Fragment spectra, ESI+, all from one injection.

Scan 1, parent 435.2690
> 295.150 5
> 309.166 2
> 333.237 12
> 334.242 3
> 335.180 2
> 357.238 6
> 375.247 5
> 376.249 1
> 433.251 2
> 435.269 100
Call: Ion C23H40NaO6+, likely [M+Na]+ of C23H40O6; structure open. It comes off at 6.5 min.
Fragment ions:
- 435.269 C23H40NaO6+ precursor
- 375.247 C21H36NaO4+ (loss of C2H4O2)
- 335.180 C17H28NaO5+
- 333.237 C19H34NaO3+
- 295.150 C14H24NaO5+

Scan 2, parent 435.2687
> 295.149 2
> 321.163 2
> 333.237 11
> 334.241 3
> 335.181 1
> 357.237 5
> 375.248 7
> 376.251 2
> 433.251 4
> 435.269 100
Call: Ion C23H40NaO6+, likely [M+Na]+ of C23H40O6; structure open. It comes off at 6.5 min.
Fragment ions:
- 435.269 C23H40NaO6+ precursor
- 375.248 C21H36NaO4+ (loss of C2H4O2)
- 357.237 C21H34NaO3+ (loss of C2H6O3)
- 335.181 C17H28NaO5+
- 333.237 C19H34NaO3+
- 321.163 C16H26NaO5+
- 295.149 C14H24NaO5+

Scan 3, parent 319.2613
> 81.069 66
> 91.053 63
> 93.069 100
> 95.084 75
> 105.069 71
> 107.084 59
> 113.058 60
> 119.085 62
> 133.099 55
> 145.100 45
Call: The ion is C21H35O2+. It comes off at 6.6 min.
Fragment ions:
- 145.100 C11H13+
- 133.099 C10H13+
- 119.085 C9H11+
- 113.058 C6H9O2+
- 107.084 C8H11+
- 105.069 C8H9+
- 95.084 C7H11+
- 93.069 C7H9+
- 91.053 C7H7+
- 81.069 C6H9+

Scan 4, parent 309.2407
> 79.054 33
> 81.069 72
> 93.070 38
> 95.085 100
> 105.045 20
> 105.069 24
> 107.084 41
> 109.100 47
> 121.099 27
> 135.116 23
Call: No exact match. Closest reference: Avocadene 1-acetate, C=CCCCCCCCCCCCC(O)CC(O)COC(C)=O ([M+H-H2O]+ 311.2581), shifted by -2.0157 (-H2). That gives C19H33O3+. Treat the relationship as a lead only. It comes off at 6.8 min.
Fragment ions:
- 135.116 C10H15+
- 121.099 C9H13+
- 109.100 C8H13+
- 107.084 C8H11+
- 105.069 C8H9+
- 95.085 C7H11+
- 93.070 C7H9+
- 81.069 C6H9+
- 79.054 C6H7+

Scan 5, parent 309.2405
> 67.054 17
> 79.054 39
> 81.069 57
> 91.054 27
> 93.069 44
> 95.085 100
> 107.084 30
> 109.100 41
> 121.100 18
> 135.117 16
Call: The ion is C19H33O3+. It comes off at 6.8 min.
Fragment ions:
- 135.117 C10H15+
- 121.100 C9H13+
- 109.100 C8H13+
- 107.084 C8H11+
- 95.085 C7H11+
- 93.069 C7H9+
- 91.054 C7H7+
- 81.069 C6H9+
- 79.054 C6H7+
- 67.054 C5H7+

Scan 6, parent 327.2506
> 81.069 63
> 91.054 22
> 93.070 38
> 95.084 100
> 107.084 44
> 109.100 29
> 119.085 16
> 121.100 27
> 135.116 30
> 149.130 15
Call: Ion formula probably C19H35O4+. Another ion of the same compound would help confirm this. It comes off at 6.8 min.
Fragment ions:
- 135.116 C10H15+
- 121.100 C9H13+
- 119.085 C9H11+
- 109.100 C8H13+
- 107.084 C8H11+
- 95.084 C7H11+
- 93.070 C7H9+
- 91.054 C7H7+
- 81.069 C6H9+

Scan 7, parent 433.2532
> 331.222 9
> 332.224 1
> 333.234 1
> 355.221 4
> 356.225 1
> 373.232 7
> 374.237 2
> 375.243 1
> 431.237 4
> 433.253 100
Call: Ion C23H38NaO6+, likely [M+Na]+ of C23H38O6; structure open. It comes off at 6.9 min.
Fragment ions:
- 433.253 C23H38NaO6+ precursor
- 373.232 C21H34NaO4+ (loss of C2H4O2)
- 355.221 C21H32NaO3+ (loss of C2H6O3)
- 331.222 C19H32NaO3+

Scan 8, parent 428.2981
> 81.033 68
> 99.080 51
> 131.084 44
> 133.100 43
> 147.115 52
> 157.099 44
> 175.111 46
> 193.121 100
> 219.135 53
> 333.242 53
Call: Ion C23H42NO6+, likely [M+NH4]+ of C23H38O6; structure open. It comes off at 6.9 min.
Fragment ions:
- 333.242 C21H33O3+ (loss of C2H9NO3)
- 219.135 C14H19O2+
- 193.121 C12H17O2+
- 175.111 C12H15O+
- 147.115 C11H15+
- 133.100 C10H13+
- 131.084 C10H11+
- 99.080 C6H11O+
- 81.033 C5H5O+

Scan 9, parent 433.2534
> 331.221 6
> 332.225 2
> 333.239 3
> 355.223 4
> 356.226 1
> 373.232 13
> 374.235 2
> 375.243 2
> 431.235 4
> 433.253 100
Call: Ion C23H38NaO6+, likely [M+Na]+ of C23H38O6; structure open. It comes off at 6.9 min.
Fragment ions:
- 433.253 C23H38NaO6+ precursor
- 373.232 C21H34NaO4+ (loss of C2H4O2)
- 331.221 C19H32NaO3+

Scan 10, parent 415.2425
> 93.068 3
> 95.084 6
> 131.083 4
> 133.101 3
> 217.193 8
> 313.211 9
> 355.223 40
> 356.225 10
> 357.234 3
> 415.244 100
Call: Ion C23H36NaO5+, likely [M+Na]+ of C23H36O5; structure open. It comes off at 7.1 min.
Fragment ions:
- 415.244 C23H36NaO5+ precursor
- 355.223 C21H32NaO3+ (loss of C2H4O2)
- 313.211 C19H30NaO2+
- 133.101 C10H13+

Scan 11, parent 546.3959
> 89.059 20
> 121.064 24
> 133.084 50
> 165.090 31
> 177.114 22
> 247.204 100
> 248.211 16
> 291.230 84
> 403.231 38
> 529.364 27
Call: The ion is C29H56NO8+. It comes off at 7.6 min.
Fragment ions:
- 403.231 C20H35O8+
- 291.230 C19H31O2+
- 247.204 C17H27O+
- 165.090 C10H13O2+
- 121.064 C8H9O+

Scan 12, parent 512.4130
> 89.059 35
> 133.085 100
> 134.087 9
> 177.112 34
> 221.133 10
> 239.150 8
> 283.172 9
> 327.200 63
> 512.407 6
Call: Ion C26H58NO8+, likely [M+NH4]+ of C26H54O8; structure open. Likely class: Organooxygen compounds. It comes off at 7.7 min.
Fragment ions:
- 327.200 C14H31O8+
- 283.172 C12H27O7+
- 239.150 C10H23O6+
- 177.112 C8H17O4+
- 133.085 C6H13O3+
- 89.059 C4H9O2+
Candidates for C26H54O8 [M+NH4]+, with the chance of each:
- Dodecylheptaglycol, CCCCCCCCCCCCOCCOCCOCCOCCOCCOCCOCCO (38%)
- CCCCCCCCCCC(C)OCCOCCOCCOCCOCCOCCOCCO (in silico) (4%)
- CCCCCCCC(CCCC)OCCOCCOCCOCCOCCOCCOCCO (4%)
- none of these (54%)

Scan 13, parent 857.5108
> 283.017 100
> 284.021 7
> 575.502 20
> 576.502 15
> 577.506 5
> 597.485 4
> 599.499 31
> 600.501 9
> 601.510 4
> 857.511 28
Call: Lipid PI 34:2 (C43H79O13P, [M+Na]+); chains and positions are not fixed. It comes off at 8.0 min.

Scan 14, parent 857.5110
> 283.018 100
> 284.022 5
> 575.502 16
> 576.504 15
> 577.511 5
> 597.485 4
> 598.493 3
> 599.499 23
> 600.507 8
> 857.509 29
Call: Lipid PI 34:2 (C43H79O13P, [M+Na]+); chains and positions are not fixed. It comes off at 8.1 min.

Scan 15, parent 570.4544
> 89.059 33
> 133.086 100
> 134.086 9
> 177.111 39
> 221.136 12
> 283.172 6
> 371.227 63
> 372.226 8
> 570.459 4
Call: Ion C29H64NO9+, likely [M+NH4]+ of C29H60O9; structure open. It comes off at 8.1 min.
Fragment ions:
- 570.459 C29H64NO9+ precursor
- 372.226 C15H34NO9+
- 371.227 C16H35O9+
- 221.136 C10H21O5+
- 177.111 C8H17O4+
- 133.086 C6H13O3+
- 89.059 C4H9O2+
Candidates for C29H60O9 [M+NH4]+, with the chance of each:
- CCCCCCCCCCCC(C)OCCOCCOCCOCCOCCOCCOCCOCCO (26%)
- CCCCCCCCCCCCCOCCOCCOCCOCCOCCOCCOCCOCCO (14%)
- CCCCCCCCCCC(CC)OCCOCCOCCOCCOCCOCCOCCOCCO (in silico) (4%)
- CCCCCCC(CCCCCC)OCCOCCOCCOCCOCCOCCOCCOCCO (in silico) (3%)
- none of these (53%)

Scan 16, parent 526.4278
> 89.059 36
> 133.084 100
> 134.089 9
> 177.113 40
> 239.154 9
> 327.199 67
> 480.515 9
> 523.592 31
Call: Ion C27H60NO8+, likely [M+NH4]+ of C27H56O8; structure open. It comes off at 8.1 min.
Fragment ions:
- 327.199 C14H31O8+
Candidates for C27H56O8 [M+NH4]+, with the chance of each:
- CCCCCCCCCCCCCOCCOCCOCCOCCOCCOCCOCCO (19%)
- CCCCCCCCCCCC(C)OCCOCCOCCOCCOCCOCCOCCO (in silico) (10%)
- none of these (71%)

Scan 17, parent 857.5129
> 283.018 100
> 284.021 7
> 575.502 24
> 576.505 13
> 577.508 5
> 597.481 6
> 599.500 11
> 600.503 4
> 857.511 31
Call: Lipid PI 34:2 (C43H79O13P, [M+Na]+); chains and positions are not fixed. It comes off at 8.3 min.

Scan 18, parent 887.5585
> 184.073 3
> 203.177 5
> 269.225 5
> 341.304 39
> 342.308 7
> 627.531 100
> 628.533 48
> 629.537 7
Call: Ion C47H84O13P+, likely [M+H]+ of C47H83O13P; structure open. It comes off at 8.3 min.
Fragment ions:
- 341.304 C21H41O3+
- 269.225 C20H29+
- 203.177 C15H23+

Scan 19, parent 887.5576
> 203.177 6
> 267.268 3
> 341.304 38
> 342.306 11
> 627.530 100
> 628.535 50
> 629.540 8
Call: Ion C47H84O13P+, likely [M+H]+ of C47H83O13P; structure open. Likely class: Glycerophospholipids. It comes off at 8.4 min.
Fragment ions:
- 341.304 C21H41O3+
- 203.177 C15H23+

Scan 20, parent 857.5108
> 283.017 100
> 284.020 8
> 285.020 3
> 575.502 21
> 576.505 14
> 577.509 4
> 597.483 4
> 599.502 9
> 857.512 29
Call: Lipid PI 34:2 (C43H79O13P, [M+Na]+); chains and positions are not fixed. It comes off at 8.4 min.

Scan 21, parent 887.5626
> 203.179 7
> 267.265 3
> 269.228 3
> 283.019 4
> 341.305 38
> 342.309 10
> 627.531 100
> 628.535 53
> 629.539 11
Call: Ion C47H84O13P+, likely [M+H]+ of C47H83O13P; structure open. It comes off at 8.6 min.
Fragment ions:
- 341.305 C21H41O3+
- 283.019 C8H12O9P+
- 203.179 C15H23+

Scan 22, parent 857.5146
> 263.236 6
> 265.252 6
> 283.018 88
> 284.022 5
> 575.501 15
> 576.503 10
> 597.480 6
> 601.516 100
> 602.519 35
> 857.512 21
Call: Ion C43H79NaO13P+, likely [M+Na]+ of C43H79O13P; structure open. Likely class: Glycerophospholipids. It comes off at 8.9 min.

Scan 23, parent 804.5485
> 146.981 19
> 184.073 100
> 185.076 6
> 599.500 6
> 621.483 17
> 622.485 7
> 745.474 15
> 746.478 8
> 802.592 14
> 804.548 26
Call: The ion is C44H80NNaO8P+. Likely class: Glycerophospholipids. It comes off at 9.1 min.
Fragment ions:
- 804.548 C44H80NNaO8P+ precursor
- 746.478 C40H70NNaO8P+ (loss of C4H10)
- 745.474 C41H71NaO8P+ (loss of C3H9N)
- 146.981 C2H5NaO4P+

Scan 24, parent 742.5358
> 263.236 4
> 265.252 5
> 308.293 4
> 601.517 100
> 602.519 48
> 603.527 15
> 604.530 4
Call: Level 3: PE 36:3 | C41H76NO8P | [M+H]+. It comes off at 9.2 min.
Fragment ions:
- 601.517 C39H69O4+
- 265.252 C18H33O+

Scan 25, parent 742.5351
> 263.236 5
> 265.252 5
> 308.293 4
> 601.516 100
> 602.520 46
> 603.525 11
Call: Lipid: PE 36:3 (C41H76NO8P, [M+H]+). It comes off at 9.2 min.
Fragment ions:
- 601.516 C39H69O4+
- 265.252 C18H33O+
- 263.236 C18H31O+

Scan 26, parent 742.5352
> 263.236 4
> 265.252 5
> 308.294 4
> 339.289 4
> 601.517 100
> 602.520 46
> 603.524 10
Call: [M+H]+ of PE 36:3, C41H76NO8P (rule-based lipid annotation). It comes off at 9.2 min.
Fragment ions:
- 601.517 C39H69O4+
- 308.294 C20H38NO+
- 265.252 C18H33O+
- 263.236 C18H31O+

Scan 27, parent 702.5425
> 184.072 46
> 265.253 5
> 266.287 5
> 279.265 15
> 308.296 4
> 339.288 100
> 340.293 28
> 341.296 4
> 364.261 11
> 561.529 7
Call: The ion is C39H77NO7P+. It comes off at 9.3 min.
Fragment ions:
- 561.529 C37H69O3+
- 339.288 C21H39O3+
- 279.265 C19H35O+
- 265.253 C18H33O+
- 184.072 C5H15NO4P+

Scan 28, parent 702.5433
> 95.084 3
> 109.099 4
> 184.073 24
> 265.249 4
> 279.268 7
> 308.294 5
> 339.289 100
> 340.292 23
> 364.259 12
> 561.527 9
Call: The ion is C39H77NO7P+. It comes off at 9.3 min.
Fragment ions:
- 561.527 C37H69O3+
- 339.289 C21H39O3+
- 308.294 C20H38NO+
- 279.268 C19H35O+
- 184.073 C5H15NO4P+
- 109.099 C8H13+

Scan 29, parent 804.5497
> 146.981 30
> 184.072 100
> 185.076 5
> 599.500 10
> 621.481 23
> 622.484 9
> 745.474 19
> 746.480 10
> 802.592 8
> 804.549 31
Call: The ion is C44H80NNaO8P+. Likely class: Glycerophospholipids. It comes off at 9.4 min.
Fragment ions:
- 804.549 C44H80NNaO8P+ precursor
- 746.480 C40H70NNaO8P+ (loss of C4H10)
- 745.474 C41H71NaO8P+ (loss of C3H9N)
- 146.981 C2H5NaO4P+

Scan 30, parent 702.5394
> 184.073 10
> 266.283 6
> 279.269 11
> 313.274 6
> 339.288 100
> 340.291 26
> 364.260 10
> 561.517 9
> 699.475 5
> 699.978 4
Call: The ion is C39H77NO7P+. Likely class: Glycerophospholipids. It comes off at 9.5 min.
Fragment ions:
- 339.288 C21H39O3+
- 313.274 C19H37O3+
- 279.269 C19H35O+
- 266.283 C18H36N+
- 184.073 C5H15NO4P+

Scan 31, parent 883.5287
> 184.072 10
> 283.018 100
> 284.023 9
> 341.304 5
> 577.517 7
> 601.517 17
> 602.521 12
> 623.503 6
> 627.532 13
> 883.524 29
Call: Ion C45H81NaO13P+, likely [M+Na]+ of C45H81O13P; structure open. It comes off at 9.5 min.
Fragment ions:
- 883.524 C45H81NaO13P+ precursor
- 341.304 C21H41O3+

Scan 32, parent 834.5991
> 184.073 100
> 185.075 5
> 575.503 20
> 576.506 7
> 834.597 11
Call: PC 40:6, C48H84NO8P, [M+H]+; phosphatidylcholine by its class-specific fragments. It comes off at 9.6 min.
Fragment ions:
- 834.597 C48H85NO8P+ precursor
- 575.503 C37H67O4+
- 184.073 C5H15NO4P+

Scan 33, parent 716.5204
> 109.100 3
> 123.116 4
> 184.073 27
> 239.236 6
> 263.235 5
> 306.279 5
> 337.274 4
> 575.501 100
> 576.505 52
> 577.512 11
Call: The ion is C39H75NO8P+. It comes off at 9.6 min.
Fragment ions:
- 576.505 C33H71NO4P+
- 575.501 C37H67O4+
- 306.279 C20H36NO+
- 263.235 C18H31O+
- 239.236 C16H31O+
- 184.073 C5H15NO4P+

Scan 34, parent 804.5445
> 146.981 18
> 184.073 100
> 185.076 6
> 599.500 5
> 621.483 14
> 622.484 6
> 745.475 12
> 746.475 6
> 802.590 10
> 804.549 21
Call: The ion is C44H80NNaO8P+. It comes off at 9.7 min.
Fragment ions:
- 804.549 C44H80NNaO8P+ precursor
- 746.475 C40H70NNaO8P+ (loss of C4H10)
- 745.475 C41H71NaO8P+ (loss of C3H9N)
- 146.981 C2H5NaO4P+

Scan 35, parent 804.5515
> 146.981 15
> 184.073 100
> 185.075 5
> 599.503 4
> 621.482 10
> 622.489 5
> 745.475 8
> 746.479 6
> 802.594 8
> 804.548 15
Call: Lipid PC 38:7 (C46H78NO8P, [M+H]+); chains and positions are not fixed. It comes off at 9.7 min.
Fragment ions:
- 804.548 C46H79NO8P+ precursor
- 746.479 C42H69NO8P+ (loss of C4H10)
- 745.475 C43H70O8P+ (loss of C3H9N)
- 599.503 C39H67O4+
- 184.073 C5H15NO4P+

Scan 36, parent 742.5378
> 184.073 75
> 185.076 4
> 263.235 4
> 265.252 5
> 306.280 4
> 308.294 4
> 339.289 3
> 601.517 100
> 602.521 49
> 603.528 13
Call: The ion is C41H77NO8P+. Likely class: Glycerophospholipids. It comes off at 9.8 min.
Fragment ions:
- 601.517 C39H69O4+
- 308.294 C20H38NO+
- 265.252 C18H33O+
- 263.235 C18H31O+
- 184.073 C5H15NO4P+

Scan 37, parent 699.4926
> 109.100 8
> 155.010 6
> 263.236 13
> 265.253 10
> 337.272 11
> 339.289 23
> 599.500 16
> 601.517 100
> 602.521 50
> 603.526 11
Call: Lipid PA 36:3 (C39H71O8P, [M+H]+); chains and positions are not fixed. It comes off at 10.0 min.
Fragment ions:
- 601.517 C39H69O4+ (loss of H3PO4)
- 599.500 C39H67O4+ (loss of H5O4P)
- 339.289 C21H39O3+
- 337.272 C21H37O3+
- 265.253 C18H33O+
- 263.236 C18H31O+
- 155.010 C3H8O5P+
- 109.100 C8H13+

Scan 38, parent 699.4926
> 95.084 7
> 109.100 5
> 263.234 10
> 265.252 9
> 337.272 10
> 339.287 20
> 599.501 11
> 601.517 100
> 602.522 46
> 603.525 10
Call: Lipid PA 36:3 (C39H71O8P, [M+H]+); chains and positions are not fixed. It comes off at 10.1 min.
Fragment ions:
- 601.517 C39H69O4+ (loss of H3PO4)
- 599.501 C39H67O4+ (loss of H5O4P)
- 339.287 C21H39O3+
- 337.272 C21H37O3+
- 265.252 C18H33O+
- 263.234 C18H31O+
- 109.100 C8H13+
- 95.084 C7H11+

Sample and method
Source given for the study: food metagenome
Instrument: maXis
Run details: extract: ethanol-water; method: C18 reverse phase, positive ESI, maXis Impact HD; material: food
Title: GFOP - Food - Plate1-26;28
